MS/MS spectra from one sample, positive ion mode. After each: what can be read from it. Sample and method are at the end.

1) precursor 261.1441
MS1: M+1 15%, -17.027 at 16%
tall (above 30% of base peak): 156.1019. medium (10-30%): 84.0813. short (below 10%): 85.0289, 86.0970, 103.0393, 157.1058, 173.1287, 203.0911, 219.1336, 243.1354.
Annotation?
C11H21N2O5+; most likely C11H20N2O5 as [M+H]+. No structure assigned. Class: Carboxylic acids and derivatives. It comes off at 5.9 min. Energy setting: 30.
Possible structures for C11H20N2O5 [M+H]+ (probability): 0.13 CC(=O)NC(CCCCNC(=O)C(C)O)C(=O)O (in silico); 0.87 none of these

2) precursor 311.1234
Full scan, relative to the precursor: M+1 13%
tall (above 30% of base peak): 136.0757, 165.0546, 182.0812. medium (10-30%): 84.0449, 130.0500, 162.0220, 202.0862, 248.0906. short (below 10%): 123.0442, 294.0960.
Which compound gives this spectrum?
[M+H]+, C14H18N2O6, NC(CCC(=O)NC(Cc1ccc(O)cc1)C(=O)O)C(=O)O, Glutamyltyrosine [level 2] A positional isomer or stereoisomer could give the same spectrum. Compound class: Organic acids and derivatives > Carboxylic acids and derivatives. It comes off at 5.9 min. Energy setting: 30.

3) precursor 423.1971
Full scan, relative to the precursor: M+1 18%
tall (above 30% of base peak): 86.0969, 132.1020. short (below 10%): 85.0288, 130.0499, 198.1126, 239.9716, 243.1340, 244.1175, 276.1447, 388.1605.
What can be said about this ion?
C17H31N2O10+; most likely C17H30N2O10 as [M+H]+. No structure assigned. Class: Carboxylic acids and derivatives. It comes off at 5.9 min. Energy setting: 30.

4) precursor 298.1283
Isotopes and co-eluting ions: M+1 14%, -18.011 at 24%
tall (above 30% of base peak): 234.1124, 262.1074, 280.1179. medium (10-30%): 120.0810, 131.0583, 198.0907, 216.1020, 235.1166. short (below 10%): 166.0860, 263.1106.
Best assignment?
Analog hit: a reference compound | O=CC(NC(Cc1ccccc1)C(=O)O)C(O)C(O)C(O)CO | [M+H]+ | delta -30.0106 | -CH2O. Ion C14H20NO6+, neutral C14H19NO6. The scaffold is a hypothesis. It comes off at 5.9 min. Energy setting: 30.

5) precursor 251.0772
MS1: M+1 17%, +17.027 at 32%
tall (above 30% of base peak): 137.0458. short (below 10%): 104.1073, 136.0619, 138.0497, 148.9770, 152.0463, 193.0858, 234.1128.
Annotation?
C10H11N4O4+; most likely C10H10N4O4 as [M+H]+. No structure assigned. It comes off at 5.9 min. Energy setting: 30.
Possible structures (probability): 0.10 O=c1[nH]cnc2c1ncn2C1OC(CO)=CC1O as [M+H]+; 0.05 O=c1[nH]cnc2c1ncn2C1C=C(O)C(CO)O1 as [M+H]+ (in silico); 0.03 Inosine, O=c1nc[nH]c2c1ncn2C1OC(CO)C(O)C1O as [M+H-H2O]+; 0.82 none of these

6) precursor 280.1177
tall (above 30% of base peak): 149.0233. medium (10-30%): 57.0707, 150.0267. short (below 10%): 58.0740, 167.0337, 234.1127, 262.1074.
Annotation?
The ion is C14H18NO5+. It comes off at 5.9 min. Energy setting: 30.

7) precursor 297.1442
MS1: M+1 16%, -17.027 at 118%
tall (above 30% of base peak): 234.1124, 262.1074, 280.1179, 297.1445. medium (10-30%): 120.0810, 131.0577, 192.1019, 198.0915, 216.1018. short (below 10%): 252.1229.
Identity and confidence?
The ion is C14H21N2O5+. Another ion of the same compound would help confirm this. It comes off at 5.9 min. Energy setting: 30.

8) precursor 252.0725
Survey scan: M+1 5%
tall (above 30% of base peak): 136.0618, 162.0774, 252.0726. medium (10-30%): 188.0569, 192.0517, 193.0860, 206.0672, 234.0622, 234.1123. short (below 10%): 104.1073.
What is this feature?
The ion is C9H10N5O4+. Class: Carboxylic acids and derivatives. It comes off at 6.0 min. Energy setting: 30.

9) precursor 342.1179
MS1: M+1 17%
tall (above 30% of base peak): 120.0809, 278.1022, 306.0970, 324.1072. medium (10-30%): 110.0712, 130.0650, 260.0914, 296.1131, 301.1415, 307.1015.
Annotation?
C15H20NO8+; most likely C15H19NO8 as [M+H]+. No structure assigned. Class: Carboxylic acids and derivatives. It comes off at 6.0 min. Energy setting: 30.
Possible structures for C15H19NO8 [M+H]+ (probability): 0.15 O=C(O)C(Cc1ccccc1)NC(=O)C1OC(O)C(O)C(O)C1O (in silico); 0.05 O=C(O)C(Cc1ccccc1)NCC(=O)C(O)C(O)C(O)C(=O)O; 0.80 none of these

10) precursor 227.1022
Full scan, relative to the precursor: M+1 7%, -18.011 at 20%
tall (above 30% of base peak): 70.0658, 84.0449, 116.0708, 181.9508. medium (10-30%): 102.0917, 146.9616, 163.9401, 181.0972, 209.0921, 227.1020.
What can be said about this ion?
C10H14N2O4, [M+H]+: PyroGlu-Pro or an isomer (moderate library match). O=C1CCC(C(=O)N2CCCC2C(=O)O)N1. Class: Organic acids and derivatives > Carboxylic acids and derivatives. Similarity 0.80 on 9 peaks. It comes off at 6.0 min. Energy setting: 30.

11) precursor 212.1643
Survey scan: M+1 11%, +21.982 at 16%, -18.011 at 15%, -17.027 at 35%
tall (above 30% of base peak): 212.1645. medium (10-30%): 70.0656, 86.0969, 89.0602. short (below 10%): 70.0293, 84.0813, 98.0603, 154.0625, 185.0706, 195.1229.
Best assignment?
The ion is C12H22NO2+. It comes off at 6.0 min. Energy setting: 30.

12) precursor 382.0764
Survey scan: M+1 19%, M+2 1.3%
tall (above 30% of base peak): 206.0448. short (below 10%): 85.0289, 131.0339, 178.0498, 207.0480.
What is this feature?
C16H16NO10+; most likely C16H15NO10 as [M+H]+. No structure assigned. Class: Organooxygen compounds. It comes off at 6.0 min. Energy setting: 30.

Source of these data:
Species: Mus musculus
Acquired on: Thermo Q Exactive Orbitrap
This injection: time: day 21 after surgery; material: kidney; method: positive mode; treatment: sham surgery; strain: C57BL/6
Project: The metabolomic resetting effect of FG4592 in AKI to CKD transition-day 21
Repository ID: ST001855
